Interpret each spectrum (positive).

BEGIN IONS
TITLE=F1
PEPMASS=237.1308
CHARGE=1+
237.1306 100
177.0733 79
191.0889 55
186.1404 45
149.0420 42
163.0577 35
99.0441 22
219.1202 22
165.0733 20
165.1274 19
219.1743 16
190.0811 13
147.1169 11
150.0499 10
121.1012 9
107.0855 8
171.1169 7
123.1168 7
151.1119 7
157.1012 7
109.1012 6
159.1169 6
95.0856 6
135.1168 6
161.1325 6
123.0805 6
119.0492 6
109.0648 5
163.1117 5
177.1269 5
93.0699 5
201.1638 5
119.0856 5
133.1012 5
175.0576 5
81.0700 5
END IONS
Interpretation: Composition C14H21OS+; not identified further. Retention 542 s.

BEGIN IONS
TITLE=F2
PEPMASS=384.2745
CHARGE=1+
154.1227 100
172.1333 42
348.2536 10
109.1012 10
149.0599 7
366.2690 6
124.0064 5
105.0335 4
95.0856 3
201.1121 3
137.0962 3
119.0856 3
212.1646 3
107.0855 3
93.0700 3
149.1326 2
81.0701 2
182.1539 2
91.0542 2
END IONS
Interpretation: Ion C21H38NO5+, likely [M+H]+ of C21H37NO5; structure open. Retention 541 s.
Candidates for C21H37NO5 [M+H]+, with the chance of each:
- 0.19 O=C(O)CCCCCCCCCCC(=O)NCC1(CC(=O)O)CCCCC1 (in silico)
- 0.81 other

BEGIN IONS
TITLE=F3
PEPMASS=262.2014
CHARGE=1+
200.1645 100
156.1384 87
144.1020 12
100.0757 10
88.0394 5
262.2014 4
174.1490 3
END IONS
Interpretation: Fragments: 200.1645 C11H22NO2+, 156.1384 C9H18NO+, 144.1020 C7H14NO2+, 100.0757 C5H10NO+, 88.0394 C3H6NO2+. Composition C13H28NO4+; not identified further. Likely class: Carboxylic acids and derivatives. Retention 526 s.

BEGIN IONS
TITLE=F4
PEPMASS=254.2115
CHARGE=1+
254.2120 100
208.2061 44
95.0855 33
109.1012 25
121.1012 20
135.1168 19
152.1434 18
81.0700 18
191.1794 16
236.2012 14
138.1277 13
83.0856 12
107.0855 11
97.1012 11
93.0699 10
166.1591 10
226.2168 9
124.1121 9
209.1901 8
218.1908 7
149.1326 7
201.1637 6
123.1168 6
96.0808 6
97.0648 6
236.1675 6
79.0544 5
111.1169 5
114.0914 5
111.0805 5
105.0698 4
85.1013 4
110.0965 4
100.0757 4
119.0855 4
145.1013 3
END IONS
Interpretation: Main product ions: 208.2061 C14H26N+, 95.0855 C7H11+. Composition C15H28NO2+; not identified further. Retention 533 s.

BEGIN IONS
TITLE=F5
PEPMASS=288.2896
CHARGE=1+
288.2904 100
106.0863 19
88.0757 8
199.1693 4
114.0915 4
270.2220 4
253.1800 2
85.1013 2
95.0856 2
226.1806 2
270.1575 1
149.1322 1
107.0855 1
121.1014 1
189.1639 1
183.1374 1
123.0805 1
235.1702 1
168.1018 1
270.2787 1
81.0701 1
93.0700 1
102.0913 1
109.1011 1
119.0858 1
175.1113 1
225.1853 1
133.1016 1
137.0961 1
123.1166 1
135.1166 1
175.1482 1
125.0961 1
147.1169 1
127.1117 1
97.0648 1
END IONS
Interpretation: Peaks explained: 149.1322 C11H17+, 114.0915 C6H12NO+, 106.0863 C4H12NO2+, 95.0856 C7H11+, 88.0757 C4H10NO+, 85.1013 C6H13+. Composition C17H38NO2+; not identified further. Retention 522 s.
Candidates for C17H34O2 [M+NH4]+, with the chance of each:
- 0.30 FA 17:0, CCCCCCCCCCCCCCCCC(=O)O
- 0.30 Methyl hexadecanoate, CCCCCCCCCCCCCCCC(=O)OC
- 0.40 other

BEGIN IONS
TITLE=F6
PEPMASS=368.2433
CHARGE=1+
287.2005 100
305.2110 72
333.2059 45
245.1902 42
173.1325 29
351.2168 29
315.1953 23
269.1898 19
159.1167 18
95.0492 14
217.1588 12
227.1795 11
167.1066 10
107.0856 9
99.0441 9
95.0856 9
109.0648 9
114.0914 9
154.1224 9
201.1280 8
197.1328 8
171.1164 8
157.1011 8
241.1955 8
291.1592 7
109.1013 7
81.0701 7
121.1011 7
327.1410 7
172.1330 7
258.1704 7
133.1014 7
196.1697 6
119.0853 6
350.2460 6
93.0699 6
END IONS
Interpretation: Fragment formulas: 305.2110 C19H29O3+, 287.2005 C19H27O2+. Composition C20H34NO5+; not identified further. Retention 523 s.

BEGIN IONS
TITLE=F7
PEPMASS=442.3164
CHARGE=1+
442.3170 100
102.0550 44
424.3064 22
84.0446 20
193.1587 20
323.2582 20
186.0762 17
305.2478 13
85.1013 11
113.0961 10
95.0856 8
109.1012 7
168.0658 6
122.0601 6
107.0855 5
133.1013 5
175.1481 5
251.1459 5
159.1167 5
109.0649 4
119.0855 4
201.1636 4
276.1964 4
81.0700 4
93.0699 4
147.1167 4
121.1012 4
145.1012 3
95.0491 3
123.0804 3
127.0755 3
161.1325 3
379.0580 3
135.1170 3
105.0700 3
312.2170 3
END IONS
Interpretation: Fragments: 424.3064 C24H42NO5+, 102.0550 C4H8NO2+. Composition C24H44NO6+; not identified further. Retention 524 s.

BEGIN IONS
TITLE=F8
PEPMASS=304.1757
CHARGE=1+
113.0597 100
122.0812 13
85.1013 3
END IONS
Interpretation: Ion C14H26NO6+, likely [M+NH4]+ of C14H22O6; structure open. Likely class: Carboxylic acids and derivatives. Retention 527 s.
Candidates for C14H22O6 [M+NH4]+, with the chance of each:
- 0.42 C=C(C)C(=O)OCCOCCOCCOC(=O)C(=C)C
- 0.58 other

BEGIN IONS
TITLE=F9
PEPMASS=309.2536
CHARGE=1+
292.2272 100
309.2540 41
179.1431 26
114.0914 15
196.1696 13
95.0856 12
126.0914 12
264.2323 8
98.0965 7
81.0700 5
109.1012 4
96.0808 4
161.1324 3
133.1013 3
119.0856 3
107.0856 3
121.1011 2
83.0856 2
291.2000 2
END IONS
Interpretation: Composition C18H33N2O2+; not identified further. Retention 532 s.

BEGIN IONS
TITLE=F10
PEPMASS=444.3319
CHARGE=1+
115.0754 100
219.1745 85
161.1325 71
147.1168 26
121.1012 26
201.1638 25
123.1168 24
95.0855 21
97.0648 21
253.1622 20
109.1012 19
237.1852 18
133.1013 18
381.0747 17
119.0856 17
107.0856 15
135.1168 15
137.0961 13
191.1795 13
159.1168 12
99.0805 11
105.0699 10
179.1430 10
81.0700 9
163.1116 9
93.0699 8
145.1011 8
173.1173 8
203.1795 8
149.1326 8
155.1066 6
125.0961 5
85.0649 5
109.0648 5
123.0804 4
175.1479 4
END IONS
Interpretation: Fragment formulas: 219.1745 C15H23O+, 161.1325 C12H17+, 147.1168 C11H15+, 115.0754 C6H11O2+. Ion C24H46NO6+, likely [M+NH4]+ of C24H42O6; structure open. Retention 530 s.

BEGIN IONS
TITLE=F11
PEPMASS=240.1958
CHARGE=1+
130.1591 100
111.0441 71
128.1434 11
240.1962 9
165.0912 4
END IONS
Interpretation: Main product ions: 130.1591 C8H20N+, 111.0441 C6H7O2+. Ion C14H26NO2+, likely [M+H]+ of C14H25NO2; structure open. Retention 534 s.
Candidates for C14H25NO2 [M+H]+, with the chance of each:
- 0.45 [5-[(octylamino)methyl]furan-2-yl]methanol, CCCCCCCCNCc1ccc(CO)o1
- 0.24 [5-[(dibutylamino)methyl]furan-2-yl]methanol, CCCCN(CCCC)Cc1ccc(CO)o1
- 0.04 [5-[[bis(2-methylpropyl)amino]methyl]furan-2-yl]methanol, CC(C)CN(Cc1ccc(CO)o1)CC(C)C
- 0.27 other

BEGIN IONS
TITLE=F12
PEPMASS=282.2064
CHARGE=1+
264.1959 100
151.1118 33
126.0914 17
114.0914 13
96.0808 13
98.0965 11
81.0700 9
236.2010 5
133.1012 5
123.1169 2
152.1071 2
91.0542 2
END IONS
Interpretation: Peaks explained: 264.1959 C16H26NO2+, 151.1118 C10H15O+, 126.0914 C7H12NO+, 114.0914 C6H12NO+, 98.0965 C6H12N+, 96.0808 C6H10N+. Composition C16H28NO3+; not identified further. Retention 525 s.

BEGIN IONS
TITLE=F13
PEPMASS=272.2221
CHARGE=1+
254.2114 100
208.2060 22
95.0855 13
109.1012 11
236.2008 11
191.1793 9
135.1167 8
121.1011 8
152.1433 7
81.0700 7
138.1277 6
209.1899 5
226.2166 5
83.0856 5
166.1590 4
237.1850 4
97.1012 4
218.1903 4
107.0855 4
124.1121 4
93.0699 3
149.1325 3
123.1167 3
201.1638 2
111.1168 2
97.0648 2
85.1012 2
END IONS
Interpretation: Assigned ions: 254.2114 C15H28NO2+, 208.2060 C14H26N+, 95.0855 C7H11+. Ion C15H30NO3+, likely [M+H]+ of C15H29NO3; structure open. Retention 533 s.
Candidates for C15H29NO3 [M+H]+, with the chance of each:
- 0.16 15-amino-15-oxopentadecanoic acid, NC(=O)CCCCCCCCCCCCCC(=O)O (in silico)
- 0.84 other

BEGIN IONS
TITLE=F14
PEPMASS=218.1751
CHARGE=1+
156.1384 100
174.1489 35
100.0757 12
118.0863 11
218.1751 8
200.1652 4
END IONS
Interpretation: Fragments: 174.1489 C9H20NO2+, 156.1384 C9H18NO+. Composition C11H24NO3+; not identified further. Retention 524 s.

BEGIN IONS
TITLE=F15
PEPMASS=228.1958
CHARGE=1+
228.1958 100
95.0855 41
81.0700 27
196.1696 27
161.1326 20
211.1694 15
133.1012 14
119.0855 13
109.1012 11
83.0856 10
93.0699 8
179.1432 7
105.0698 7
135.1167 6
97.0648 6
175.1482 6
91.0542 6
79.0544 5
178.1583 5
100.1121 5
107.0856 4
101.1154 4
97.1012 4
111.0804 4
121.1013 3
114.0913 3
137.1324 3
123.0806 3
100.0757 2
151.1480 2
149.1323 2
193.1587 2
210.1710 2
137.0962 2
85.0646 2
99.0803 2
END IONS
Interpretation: Assigned ions: 211.1694 C13H23O2+, 196.1696 C12H22NO+, 161.1326 C12H17+, 133.1012 C10H13+, 95.0855 C7H11+, 81.0700 C6H9+. Ion C13H26NO2+, likely [M+H]+ of C13H25NO2; structure open. Retention 520 s.

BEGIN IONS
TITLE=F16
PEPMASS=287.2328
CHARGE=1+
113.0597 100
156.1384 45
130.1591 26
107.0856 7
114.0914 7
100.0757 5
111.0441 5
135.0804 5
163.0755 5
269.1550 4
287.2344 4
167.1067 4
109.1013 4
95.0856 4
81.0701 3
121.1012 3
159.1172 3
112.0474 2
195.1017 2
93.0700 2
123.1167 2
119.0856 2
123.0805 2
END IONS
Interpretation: Peaks explained: 156.1384 C9H18NO+, 130.1591 C8H20N+, 113.0597 C6H9O2+, 107.0856 C8H11+. Ion C15H31N2O3+, likely [M+H]+ of C15H30N2O3; structure open. Retention 526 s.

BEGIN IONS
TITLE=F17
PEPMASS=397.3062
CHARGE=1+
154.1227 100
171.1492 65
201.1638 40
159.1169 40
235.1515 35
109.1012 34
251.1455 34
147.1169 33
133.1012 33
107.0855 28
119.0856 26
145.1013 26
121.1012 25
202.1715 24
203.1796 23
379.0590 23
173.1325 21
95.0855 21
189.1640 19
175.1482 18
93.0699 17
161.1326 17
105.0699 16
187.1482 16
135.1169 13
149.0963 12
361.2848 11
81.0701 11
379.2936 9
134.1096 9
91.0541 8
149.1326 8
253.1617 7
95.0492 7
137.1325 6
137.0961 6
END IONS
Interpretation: Fragments: 201.1638 C15H21+, 171.1492 C9H19N2O+, 159.1169 C12H15+, 154.1227 C9H16NO+, 147.1169 C11H15+, 109.1012 C8H13+. Best ion formula, uncertain: C22H41N2O4+. Retention 525 s.

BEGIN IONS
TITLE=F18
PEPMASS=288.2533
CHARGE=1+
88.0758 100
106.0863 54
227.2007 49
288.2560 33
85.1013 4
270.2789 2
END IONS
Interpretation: Main product ions: 227.2007 C14H27O2+, 106.0863 C4H12NO2+, 88.0758 C4H10NO+. C16H33NO3, seen as [M+H]+. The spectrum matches Lauryl diethanolamide, CCCCCCCCCCCC(=O)N(CCO)CCO (MSI level 2). Branching and double-bond position are not determined by this spectrum. Retention 534 s.

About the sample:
Source given for the study: environmental samples
Acquired on: Q Exactive
Study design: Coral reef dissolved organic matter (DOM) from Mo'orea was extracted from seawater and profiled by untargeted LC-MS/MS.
Material: seawater DOM (PPL extract)
Method: Q Exactive LC-MS/MS, PPL extract
Setting: coral reef, Mo'orea
Dataset: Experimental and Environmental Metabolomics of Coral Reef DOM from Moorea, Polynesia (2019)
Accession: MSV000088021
